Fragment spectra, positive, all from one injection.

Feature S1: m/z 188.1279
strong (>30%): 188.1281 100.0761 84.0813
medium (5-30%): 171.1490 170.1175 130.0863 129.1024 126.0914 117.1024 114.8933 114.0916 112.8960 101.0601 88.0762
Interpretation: Ion formula probably C9H18NO3+. RT = 18 s.
Annotated peaks: 188.1281 = C9H18NO3+ (precursor); 170.1175 = C9H16NO2+ loss of H2O; 130.0863 = C6H12NO2+ loss of C3H6O; 126.0914 = C7H12NO+ loss of C2H6O2; 114.0916 = C6H12NO+ loss of C3H6O2; 101.0601 = C5H9O2+ loss of C4H9NO; 100.0761 = C5H10NO+ loss of C4H8O2; 88.0762 = C4H10NO+; 84.0813 = C5H10N+

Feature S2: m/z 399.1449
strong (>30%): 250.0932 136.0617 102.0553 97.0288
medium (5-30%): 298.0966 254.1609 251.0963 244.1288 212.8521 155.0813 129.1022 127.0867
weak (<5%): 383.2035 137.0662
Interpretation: S-adenosyl-L-methionine, C[S+](CCC(N)C(=O)O)CC1OC(n2cnc3c(N)ncnc32)C(O)C1O or a close isomer (C15H23N6O5S, [M]+). RT = 24 s.
Candidates, with the chance of each: S-adenosyl-L-methionine, C[S+](CCC(N)C(=O)O)CC1OC(n2cnc3c(N)ncnc32)C(O)C1O as [M+H]+, p=0.30; C[S+](CCC(N)C(=O)O)C(O)C1OC(n2cnc3c(N)ncnc32)CC1O as [M]+, p=0.04; C[S+](CC1OC(n2cnc3c(N)ncnc32)C(O)C1O)C(N)CCC(=O)O as [M]+, p=0.04; none of these, p=0.62
Annotated peaks: 298.0966 = C11H16N5O3S+; 254.1609 = C11H20N5O2+; 250.0932 = C10H12N5O3+; 244.1288 = C10H18N3O4+; 129.1022 = C6H13N2O+; 127.0867 = C6H11N2O+; 102.0553 = C4H8NO2+; 97.0288 = C5H5O2+

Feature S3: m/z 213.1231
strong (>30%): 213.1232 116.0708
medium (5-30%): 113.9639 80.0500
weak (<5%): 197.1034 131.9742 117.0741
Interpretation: Composition C10H17N2O3+; not identified further. Likely class: Carboxylic acids and derivatives. Possibly formed in the source. RT = 27 s.
Annotated peaks: 213.1232 = C10H17N2O3+ (precursor); 116.0708 = C5H10NO2+ loss of C5H7NO; 80.0500 = C5H6N+

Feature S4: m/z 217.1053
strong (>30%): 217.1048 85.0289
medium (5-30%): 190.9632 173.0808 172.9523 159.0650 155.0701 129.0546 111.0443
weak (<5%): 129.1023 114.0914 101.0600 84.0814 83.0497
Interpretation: No annotation. RT = 29 s

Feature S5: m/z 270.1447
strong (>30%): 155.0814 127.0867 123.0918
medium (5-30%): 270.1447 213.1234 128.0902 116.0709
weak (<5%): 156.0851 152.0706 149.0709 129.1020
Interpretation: Composition C12H20N3O4+; not identified further. Possibly formed in the source. RT = 32 s.
Annotated peaks: 270.1447 = C12H20N3O4+ (precursor); 213.1234 = C10H17N2O3+ loss of C2H3NO; 127.0867 = C6H11N2O+; 123.0918 = C7H11N2+; 116.0709 = C5H10NO2+

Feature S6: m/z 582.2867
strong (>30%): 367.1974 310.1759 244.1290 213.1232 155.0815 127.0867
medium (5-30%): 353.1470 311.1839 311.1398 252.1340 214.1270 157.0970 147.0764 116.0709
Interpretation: Ion C25H40N7O9+, likely [M+H]+ of C25H39N7O9; structure open. RT = 33 s.
Candidates for C25H39N7O9 [M+H]+, with the chance of each: NC(=O)CCC(NC(=O)C(N)CO)C(=O)NCC(=O)N1CCCC1C(=O)N1CCCC1C(=O)N1CCCC1C(=O)O (in silico), p=0.22; none of these, p=0.78
Annotated peaks: 353.1470 = C15H21N4O6+; 311.1839 = C13H23N6O3+; 311.1398 = C18H19N2O3+; 310.1759 = C15H24N3O4+; 252.1340 = C12H18N3O3+; 244.1290 = C10H18N3O4+; 213.1232 = C10H17N2O3+; 157.0970 = C7H13N2O2+; 147.0764 = C5H11N2O3+; 127.0867 = C6H11N2O+; 116.0709 = C5H10NO2+

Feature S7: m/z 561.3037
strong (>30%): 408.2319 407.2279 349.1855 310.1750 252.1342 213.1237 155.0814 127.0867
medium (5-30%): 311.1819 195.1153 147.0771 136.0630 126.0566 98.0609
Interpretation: Ion C27H41N6O7+, likely [M+H]+ of C27H40N6O7; structure open. Likely class: Polypeptides. RT = 87 s.
Candidates for C27H40N6O7 [M+H]+, with the chance of each: NCC(=O)N1CCCC1C(=O)N1CCCC1C(=O)N1CCCC1C(=O)N1CCCC1C(=O)N1CCCC1C(=O)O, p=0.47; O=C(NCC(=O)N1CCCC1C(=O)N1CCCC1C(=O)N1CCCC1C(=O)N1CCCC1C(=O)O)C1CCCN1 (in silico), p=0.06; none of these, p=0.47
Annotated peaks: 252.1342 = C12H18N3O3+; 213.1237 = C10H17N2O3+; 147.0771 = C5H11N2O3+; 127.0867 = C6H11N2O+; 98.0609 = C5H8NO+

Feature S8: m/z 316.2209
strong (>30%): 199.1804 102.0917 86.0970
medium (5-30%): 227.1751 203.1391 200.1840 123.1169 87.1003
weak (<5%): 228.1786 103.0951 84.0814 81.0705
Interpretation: Ion C15H30N3O4+, likely [M+H]+ of C15H29N3O4; structure open. RT = 97 s.
Annotated peaks: 227.1751 = C12H23N2O2+ loss of C3H7NO2; 203.1391 = C9H19N2O3+; 199.1804 = C11H23N2O+; 123.1169 = C9H15+; 102.0917 = C5H12NO+; 86.0970 = C5H12N+

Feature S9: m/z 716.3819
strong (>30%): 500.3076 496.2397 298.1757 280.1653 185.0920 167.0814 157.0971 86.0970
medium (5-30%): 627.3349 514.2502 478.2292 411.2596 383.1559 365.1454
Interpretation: Ion C31H54N7O12+, likely [M+H]+ of C31H53N7O12; structure open. RT = 147 s.
Annotated peaks: 627.3349 = C28H47N6O10+ loss of C3H7NO2; 280.1653 = C14H22N3O3+; 185.0920 = C8H13N2O3+; 167.0814 = C8H11N2O2+; 157.0971 = C7H13N2O2+; 86.0970 = C5H12N+

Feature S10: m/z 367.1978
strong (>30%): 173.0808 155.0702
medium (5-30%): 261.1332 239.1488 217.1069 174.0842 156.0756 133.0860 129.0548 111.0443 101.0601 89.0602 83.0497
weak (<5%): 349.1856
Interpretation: Ion C16H31O9+, likely [M+H]+ of C16H30O9; structure open. RT = 156 s.
Candidates for C16H30O9 [M+H]+, with the chance of each: O=C(O)CCCCC(=O)OCCOCCOCCOCCOCCO, p=0.16; O=C(CCCCC(=O)OCCOCCOCCO)OCCOCCO (in silico), p=0.06; none of these, p=0.78
Annotated peaks: 349.1856 = C16H29O8+ loss of H2O; 261.1332 = C12H21O6+; 239.1488 = C10H23O6+; 217.1069 = C10H17O5+; 173.0808 = C8H13O4+; 129.0548 = C6H9O3+; 111.0443 = C6H7O2+; 101.0601 = C5H9O2+; 89.0602 = C4H9O2+; 83.0497 = C5H7O+

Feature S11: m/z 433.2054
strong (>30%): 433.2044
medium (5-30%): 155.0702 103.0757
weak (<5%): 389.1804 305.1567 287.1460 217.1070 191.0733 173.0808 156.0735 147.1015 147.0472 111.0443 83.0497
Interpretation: Ion C18H34NaO10+, likely [M+Na]+ of C18H34O10; structure open. Another ion of the same compound would help confirm this. RT = 162 s.
Annotated peaks: 433.2044 = C18H34NaO10+ (precursor); 305.1567 = C12H26NaO7+; 287.1460 = C12H24NaO6+; 217.1070 = C10H17O5+; 173.0808 = C8H13O4+; 147.1015 = C7H15O3+; 111.0443 = C6H7O2+; 103.0757 = C5H11O2+; 83.0497 = C5H7O+

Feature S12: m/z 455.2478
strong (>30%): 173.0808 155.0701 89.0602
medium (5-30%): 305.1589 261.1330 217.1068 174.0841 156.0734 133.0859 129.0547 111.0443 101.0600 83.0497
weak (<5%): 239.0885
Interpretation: Ion C20H39O11+, likely [M+H]+ of C20H38O11; structure open. RT = 169 s.
Candidates for C20H38O11 [M+H]+, with the chance of each: O=C(O)CCCCC(=O)OCCOCCOCCOCCOCCOCCOCCO, p=0.43; none of these, p=0.57
Annotated peaks: 305.1589 = C14H25O7+; 261.1330 = C12H21O6+; 217.1068 = C10H17O5+; 173.0808 = C8H13O4+; 129.0547 = C6H9O3+; 111.0443 = C6H7O2+; 101.0600 = C5H9O2+; 89.0602 = C4H9O2+; 83.0497 = C5H7O+

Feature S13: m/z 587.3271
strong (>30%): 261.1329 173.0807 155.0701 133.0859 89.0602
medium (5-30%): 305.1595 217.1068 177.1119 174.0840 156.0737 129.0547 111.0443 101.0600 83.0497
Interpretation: Composition C26H51O14+; not identified further. RT = 185 s.
Annotated peaks: 305.1595 = C14H25O7+; 261.1329 = C12H21O6+; 217.1068 = C10H17O5+; 177.1119 = C8H17O4+; 173.0807 = C8H13O4+; 129.0547 = C6H9O3+; 111.0443 = C6H7O2+; 101.0600 = C5H9O2+; 89.0602 = C4H9O2+; 83.0497 = C5H7O+

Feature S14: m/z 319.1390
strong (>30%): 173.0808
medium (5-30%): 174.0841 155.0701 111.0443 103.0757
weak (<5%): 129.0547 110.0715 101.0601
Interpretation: Composition C14H23O8+; not identified further. Possibly formed in the source. RT = 187 s.
Annotated peaks: 173.0808 = C8H13O4+; 129.0547 = C6H9O3+; 111.0443 = C6H7O2+; 103.0757 = C5H11O2+; 101.0601 = C5H9O2+

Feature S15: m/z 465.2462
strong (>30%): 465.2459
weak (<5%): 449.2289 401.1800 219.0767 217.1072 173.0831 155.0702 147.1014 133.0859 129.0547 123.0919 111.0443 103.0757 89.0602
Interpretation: Ion C20H42KO9+, likely [M+K]+ of C20H42O9; structure open. Likely class: Organooxygen compounds. Another ion of the same compound would help confirm this. RT = 211 s.
Annotated peaks: 465.2459 = C20H42KO9+ (precursor); 217.1072 = C10H17O5+; 147.1014 = C7H15O3+; 129.0547 = C6H9O3+; 111.0443 = C6H7O2+; 103.0757 = C5H11O2+; 89.0602 = C4H9O2+

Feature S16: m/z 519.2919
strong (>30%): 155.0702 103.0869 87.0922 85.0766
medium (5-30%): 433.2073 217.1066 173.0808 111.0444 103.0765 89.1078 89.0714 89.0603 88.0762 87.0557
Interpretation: Composition C24H43N2O10+; not identified further. Another ion of the same compound would help confirm this. RT = 281 s.
Annotated peaks: 433.2073 = C20H33O10+ loss of C4H10N2; 217.1066 = C10H17O5+; 173.0808 = C8H13O4+; 111.0444 = C6H7O2+; 103.0869 = C4H11N2O+; 103.0765 = C5H11O2+; 89.1078 = C4H13N2+; 89.0714 = C3H9N2O+; 89.0603 = C4H9O2+; 88.0762 = C4H10NO+; 87.0922 = C4H11N2+; 87.0557 = C3H7N2O+; 85.0766 = C4H9N2+

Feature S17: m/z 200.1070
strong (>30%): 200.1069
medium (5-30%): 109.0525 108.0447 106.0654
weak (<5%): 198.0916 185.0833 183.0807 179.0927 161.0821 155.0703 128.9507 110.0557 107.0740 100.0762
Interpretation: Ion C13H14NO+, likely [M+H]+ of C13H13NO; structure open. RT = 281 s.
Annotated peaks: 200.1069 = C13H14NO+ (precursor); 183.0807 = C13H11O+ loss of NH3; 109.0525 = C6H7NO+•; 108.0447 = C6H6NO+ loss of C7H8; 106.0654 = C7H8N+ loss of C6H6O

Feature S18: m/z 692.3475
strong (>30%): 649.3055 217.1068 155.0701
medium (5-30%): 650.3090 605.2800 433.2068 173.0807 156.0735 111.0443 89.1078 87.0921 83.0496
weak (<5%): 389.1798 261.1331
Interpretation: Composition C32H54NO15+; not identified further. Another ion of the same compound would help confirm this. RT = 295 s.
Annotated peaks: 649.3055 = C30H49O15+ loss of C2H5N; 605.2800 = C28H45O14+ loss of C4H9NO; 433.2068 = C20H33O10+; 389.1798 = C18H29O9+; 261.1331 = C12H21O6+; 217.1068 = C10H17O5+; 173.0807 = C8H13O4+; 111.0443 = C6H7O2+; 83.0496 = C5H7O+

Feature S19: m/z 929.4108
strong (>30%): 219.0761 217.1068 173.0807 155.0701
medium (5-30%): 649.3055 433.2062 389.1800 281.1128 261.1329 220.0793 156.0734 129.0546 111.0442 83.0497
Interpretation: No confident match or formula. RT = 311 s

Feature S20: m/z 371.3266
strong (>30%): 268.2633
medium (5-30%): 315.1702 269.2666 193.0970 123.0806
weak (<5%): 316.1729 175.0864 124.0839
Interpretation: Composition C21H43N2O3+; not identified further. RT = 326 s.
Annotated peaks: 268.2633 = C17H34NO+; 123.0806 = C8H11O+

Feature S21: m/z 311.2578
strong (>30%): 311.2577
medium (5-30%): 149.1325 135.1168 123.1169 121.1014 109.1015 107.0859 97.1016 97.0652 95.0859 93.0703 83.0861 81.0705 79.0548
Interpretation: Composition C19H35O3+; not identified further. RT = 339 s.
Annotated peaks: 311.2577 = C19H35O3+ (precursor); 149.1325 = C11H17+; 135.1168 = C10H15+; 123.1169 = C9H15+; 121.1014 = C9H13+; 109.1015 = C8H13+; 107.0859 = C8H11+; 97.1016 = C7H13+; 97.0652 = C6H9O+; 95.0859 = C7H11+; 93.0703 = C7H9+; 83.0861 = C6H11+; 81.0705 = C6H9+; 79.0548 = C6H7+

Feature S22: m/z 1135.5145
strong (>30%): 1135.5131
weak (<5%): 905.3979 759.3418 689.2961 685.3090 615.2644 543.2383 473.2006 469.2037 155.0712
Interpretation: Not annotated. RT = 341 s

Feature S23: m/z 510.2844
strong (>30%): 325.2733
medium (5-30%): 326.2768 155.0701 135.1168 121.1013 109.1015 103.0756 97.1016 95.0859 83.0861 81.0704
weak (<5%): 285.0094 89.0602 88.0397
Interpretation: Composition C23H45NO9P+; not identified further. RT = 343 s.
Annotated peaks: 325.2733 = C20H37O3+; 135.1168 = C10H15+; 121.1013 = C9H13+; 109.1015 = C8H13+; 103.0756 = C5H11O2+; 97.1016 = C7H13+; 95.0859 = C7H11+; 89.0602 = C4H9O2+; 88.0397 = C3H6NO2+; 83.0861 = C6H11+; 81.0704 = C6H9+

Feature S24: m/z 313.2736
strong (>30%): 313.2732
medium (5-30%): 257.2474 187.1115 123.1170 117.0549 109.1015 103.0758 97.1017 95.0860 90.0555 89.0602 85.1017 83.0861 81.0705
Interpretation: Composition C19H37O3+; not identified further. Possibly formed in the source. RT = 363 s.
Annotated peaks: 313.2732 = C19H37O3+ (precursor); 257.2474 = C16H33O2+ loss of C3H4O; 123.1170 = C9H15+; 117.0549 = C5H9O3+; 109.1015 = C8H13+; 103.0758 = C5H11O2+; 97.1017 = C7H13+; 95.0860 = C7H11+; 85.1017 = C6H13+; 83.0861 = C6H11+; 81.0705 = C6H9+

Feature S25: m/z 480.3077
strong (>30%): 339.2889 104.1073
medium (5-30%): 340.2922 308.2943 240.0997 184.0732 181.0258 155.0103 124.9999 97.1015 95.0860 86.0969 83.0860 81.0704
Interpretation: Composition C23H47NO7P+; not identified further. RT = 375 s.
Annotated peaks: 339.2889 = C21H39O3+; 308.2943 = C20H38NO+; 240.0997 = C8H19NO5P+; 184.0732 = C5H15NO4P+; 181.0258 = C5H10O5P+; 155.0103 = C3H8O5P+; 124.9999 = C2H6O4P+; 104.1073 = C5H14NO+; 97.1015 = C7H13+; 95.0860 = C7H11+; 86.0969 = C5H12N+; 83.0860 = C6H11+; 81.0704 = C6H9+

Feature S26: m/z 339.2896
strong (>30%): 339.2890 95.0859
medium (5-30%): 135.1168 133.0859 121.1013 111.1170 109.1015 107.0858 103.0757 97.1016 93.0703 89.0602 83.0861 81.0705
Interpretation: Ion C21H39O3+, likely [M+H-H2O]+ of C21H40O4; structure open. RT = 379 s.
Annotated peaks: 339.2890 = C21H39O3+ (precursor); 135.1168 = C10H15+; 121.1013 = C9H13+; 111.1170 = C8H15+; 109.1015 = C8H13+; 107.0858 = C8H11+; 103.0757 = C5H11O2+; 97.1016 = C7H13+; 95.0859 = C7H11+; 93.0703 = C7H9+; 83.0861 = C6H11+; 81.0705 = C6H9+

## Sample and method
Source: Homo sapiens
Mass spectrometer: Q Exactive
Study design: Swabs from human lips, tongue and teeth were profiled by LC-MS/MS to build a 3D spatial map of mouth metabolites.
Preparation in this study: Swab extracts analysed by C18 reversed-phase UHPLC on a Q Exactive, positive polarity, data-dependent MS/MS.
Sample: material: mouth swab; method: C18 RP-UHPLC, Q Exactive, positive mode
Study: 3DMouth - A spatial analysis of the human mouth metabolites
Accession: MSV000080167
